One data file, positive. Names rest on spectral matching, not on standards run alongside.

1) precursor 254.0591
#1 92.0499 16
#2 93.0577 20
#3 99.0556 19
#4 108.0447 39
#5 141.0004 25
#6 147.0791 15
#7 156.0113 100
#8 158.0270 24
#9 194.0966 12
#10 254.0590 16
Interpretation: C10H12N3O3S+; most likely C10H11N3O3S as [M+H]+. No structure assigned. Class: Benzene and substituted derivatives. Confidence 1.00. Eluted at 325 s.
Peaks: m/z 254.0590 C10H12N3O3S+ precursor; m/z 158.0270 C6H8NO2S+ loss of C4H4N2O; m/z 156.0113 C6H6NO2S+ loss of C4H6N2O; m/z 147.0791 C8H9N3+•; m/z 141.0004 C6H5O2S+; m/z 108.0447 C6H6NO+; m/z 99.0556 C4H7N2O+; m/z 93.0577 C6H7N+•; m/z 92.0499 C6H6N+

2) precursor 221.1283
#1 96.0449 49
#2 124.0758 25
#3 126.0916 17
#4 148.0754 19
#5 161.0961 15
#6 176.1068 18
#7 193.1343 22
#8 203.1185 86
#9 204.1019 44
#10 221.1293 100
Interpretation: C12H17N2O2+; most likely C12H16N2O2 as [M+H]+. No structure assigned. Confidence 0.83. Eluted at 328 s.
Peaks: m/z 221.1293 C12H17N2O2+ precursor; m/z 204.1019 C12H14NO2+ loss of NH3; m/z 203.1185 C12H15N2O+ loss of H2O; m/z 193.1343 C11H17N2O+ loss of CO; m/z 176.1068 C11H14NO+ loss of CH3NO; m/z 161.0961 C11H13O+ loss of CH4N2O; m/z 148.0754 C9H10NO+ loss of C3H7NO; m/z 126.0916 C7H12NO+ loss of C5H5NO; m/z 124.0758 C7H10NO+ loss of C5H7NO; m/z 96.0449 C5H6NO+

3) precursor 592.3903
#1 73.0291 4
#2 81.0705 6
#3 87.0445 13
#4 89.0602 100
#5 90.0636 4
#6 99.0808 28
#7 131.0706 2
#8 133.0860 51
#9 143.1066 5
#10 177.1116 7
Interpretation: C26H58NO13+; most likely C26H54O13 as [M+NH4]+. No structure assigned. Class: Organooxygen compounds. Confidence 0.96. Eluted at 332 s.
Peaks: m/z 177.1116 C8H17O4+; m/z 143.1066 C8H15O2+; m/z 133.0860 C6H13O3+; m/z 99.0808 C6H11O+; m/z 89.0602 C4H9O2+; m/z 87.0445 C4H7O2+; m/z 81.0705 C6H9+; m/z 73.0291 C3H5O2+

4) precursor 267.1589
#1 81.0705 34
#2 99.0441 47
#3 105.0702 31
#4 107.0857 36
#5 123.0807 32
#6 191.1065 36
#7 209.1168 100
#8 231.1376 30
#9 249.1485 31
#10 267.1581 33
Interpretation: Composition C15H23O4+; not identified further. Confidence 1.00. Eluted at 333 s.
Peaks: m/z 267.1581 C15H23O4+ precursor; m/z 249.1485 C15H21O3+ loss of H2O; m/z 231.1376 C15H19O2+ loss of 2 H2O; m/z 209.1168 C12H17O3+ loss of C3H6O; m/z 191.1065 C12H15O2+ loss of C3H8O2; m/z 123.0807 C8H11O+; m/z 107.0857 C8H11+; m/z 105.0702 C8H9+; m/z 99.0441 C5H7O2+; m/z 81.0705 C6H9+

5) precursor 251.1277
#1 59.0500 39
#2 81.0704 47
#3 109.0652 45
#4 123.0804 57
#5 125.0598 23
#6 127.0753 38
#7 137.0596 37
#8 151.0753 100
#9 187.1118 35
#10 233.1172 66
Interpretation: C14H19O4+; most likely C14H18O4 as [M+H]+. No structure assigned. Confidence 0.93. Eluted at 345 s.
Peaks: m/z 233.1172 C14H17O3+ loss of H2O; m/z 187.1118 C13H15O+ loss of CH2O2 + H2O; m/z 151.0753 C9H11O2+; m/z 137.0596 C8H9O2+; m/z 127.0753 C7H11O2+; m/z 125.0598 C7H9O2+; m/z 123.0804 C8H11O+; m/z 109.0652 C7H9O+; m/z 81.0704 C6H9+; m/z 59.0500 C3H7O+

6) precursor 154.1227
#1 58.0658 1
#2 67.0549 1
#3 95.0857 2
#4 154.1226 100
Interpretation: C9H16NO+; most likely C9H15NO as [M+H]+. No structure assigned. Confidence 0.95. Eluted at 363 s.
Chance of each structure for C9H15NO [M+H]+: 42% Gabapentin-lactam, O=C1CC2(CCCCC2)CN1; 58% something else
Peaks: m/z 154.1226 C9H16NO+ precursor; m/z 95.0857 C7H11+ loss of C2H5NO; m/z 67.0549 C5H7+ loss of C4H9NO; m/z 58.0658 C3H8N+ loss of C6H8O

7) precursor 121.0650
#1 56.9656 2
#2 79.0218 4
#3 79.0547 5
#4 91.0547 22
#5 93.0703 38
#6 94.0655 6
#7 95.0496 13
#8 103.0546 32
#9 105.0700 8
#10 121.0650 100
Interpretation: Composition C8H9O+; not identified further. Class: Benzene and substituted derivatives. Confidence 1.00. Eluted at 369 s.
Peaks: m/z 121.0650 C8H9O+ precursor; m/z 103.0546 C8H7+ loss of H2O; m/z 95.0496 C6H7O+ loss of C2H2; m/z 93.0703 C7H9+ loss of CO; m/z 91.0547 C7H7+ loss of CH2O; m/z 79.0547 C6H7+ loss of C2H2O

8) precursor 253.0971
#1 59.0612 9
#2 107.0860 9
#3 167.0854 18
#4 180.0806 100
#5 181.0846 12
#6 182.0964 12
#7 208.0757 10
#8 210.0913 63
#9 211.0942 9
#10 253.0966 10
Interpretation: C15H13N2O2+; most likely C15H12N2O2 as [M+H]+. No structure assigned. Confidence 0.98. Eluted at 379 s.
Chance of each structure for C15H12N2O2 [M+H]+: 17% Oxcarbazepine, NC(=O)N1c2ccccc2CC(=O)c2ccccc21; 7% Carbamazepine-10,11-epoxide, NC(=O)N1c2ccccc2C2OC2c2ccccc21; 3% NC(=O)N1C2=CC3OC3C=C2C=Cc2ccccc21; 73% something else
Peaks: m/z 253.0966 C15H13N2O2+ precursor; m/z 210.0913 C14H12NO+ loss of HNCO; m/z 208.0757 C14H10NO+ loss of CH3NO; m/z 182.0964 C13H12N+ loss of C2HNO2; m/z 180.0806 C13H10N+ loss of C2H3NO2; m/z 167.0854 C13H11+ loss of C2H2N2O2

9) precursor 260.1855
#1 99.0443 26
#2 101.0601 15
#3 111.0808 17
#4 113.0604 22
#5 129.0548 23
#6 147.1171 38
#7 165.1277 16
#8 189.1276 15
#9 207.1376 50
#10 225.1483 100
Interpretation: C13H26NO4+; most likely C13H22O4 as [M+NH4]+. No structure assigned. Confidence 0.94. Eluted at 382 s.
Peaks: m/z 225.1483 C13H21O3+ loss of H2O + NH3; m/z 207.1376 C13H19O2+ loss of 2 H2O + NH3; m/z 189.1276 C13H17O+ loss of H9NO3; m/z 165.1277 C11H17O+ loss of C2H9NO3; m/z 147.1171 C11H15+; m/z 129.0548 C6H9O3+; m/z 113.0604 C6H9O2+; m/z 111.0808 C7H11O+; m/z 101.0601 C5H9O2+; m/z 99.0443 C5H7O2+

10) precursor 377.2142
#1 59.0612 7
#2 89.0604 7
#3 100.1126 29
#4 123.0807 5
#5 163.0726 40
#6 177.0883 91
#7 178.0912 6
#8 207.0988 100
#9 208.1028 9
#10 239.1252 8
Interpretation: Level 3: C14H28N6O6 | [M+H]+ | COCN(CO)c1nc(N(COC)COC)nc(N(COC)COC)n1 or isomer. Eluted at 382 s.
Peaks: m/z 207.0988 C8H11N6O+; m/z 177.0883 C7H9N6+; m/z 163.0726 C6H7N6+; m/z 123.0807 C8H11O+

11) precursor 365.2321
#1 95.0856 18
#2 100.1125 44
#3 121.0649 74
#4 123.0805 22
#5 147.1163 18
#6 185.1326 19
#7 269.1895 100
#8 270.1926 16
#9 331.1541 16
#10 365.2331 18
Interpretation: C21H33O5+; most likely C21H32O5 as [M+H]+. No structure assigned. Class: Steroids and steroid derivatives. Confidence 0.94. Eluted at 384 s.
Chance of each structure for C21H32O5 [M+H]+: 46% 20alpha-Dihydrocortisol, CC12CCC(=O)C=C1CCC1C2C(O)CC2(C)C1CCC2(O)C(O)CO; 8% CC12C(=CC(=O)CC1O)CCC1C2CCC2(C)C1CCC2(O)C(O)CO; 46% something else
Peaks: m/z 365.2331 C21H33O5+ precursor; m/z 269.1895 C19H25O+ loss of C2H8O4; m/z 185.1326 C14H17+; m/z 147.1163 C11H15+; m/z 123.0805 C8H11O+; m/z 121.0649 C8H9O+; m/z 95.0856 C7H11+

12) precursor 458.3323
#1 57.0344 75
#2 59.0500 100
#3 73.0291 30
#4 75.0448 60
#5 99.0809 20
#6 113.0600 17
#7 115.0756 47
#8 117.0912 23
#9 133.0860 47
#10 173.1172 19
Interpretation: C21H48NO9+; most likely C21H44O9 as [M+NH4]+. No structure assigned. Class: Organooxygen compounds. Confidence 0.98. Eluted at 385 s.
Chance of each structure for C21H44O9 [M+NH4]+: 18% CC(O)COC(C)COCC(COCC(C)OCC(C)O)OCC(C)OCC(C)O; 9% CC(CO)OCC(C)OCC(C)OCC(C)OCC(C)OCC(C)OCC(O)CO; 5% CC(O)COC(CO)COC(C)COC(C)COC(C)COC(C)COC(C)CO (in silico); 68% something else
Peaks: m/z 173.1172 C9H17O3+; m/z 133.0860 C6H13O3+; m/z 117.0912 C6H13O2+; m/z 115.0756 C6H11O2+; m/z 113.0600 C6H9O2+; m/z 99.0809 C6H11O+; m/z 75.0448 C3H7O2+; m/z 73.0291 C3H5O2+; m/z 59.0500 C3H7O+; m/z 57.0344 C3H5O+

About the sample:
Organism listed for the study: Water
Study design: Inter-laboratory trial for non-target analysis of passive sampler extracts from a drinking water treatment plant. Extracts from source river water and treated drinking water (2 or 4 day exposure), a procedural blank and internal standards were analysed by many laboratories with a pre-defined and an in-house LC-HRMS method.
Material: river water passive sampler extract
Method: in-house method, reversed-phase LC-HRMS
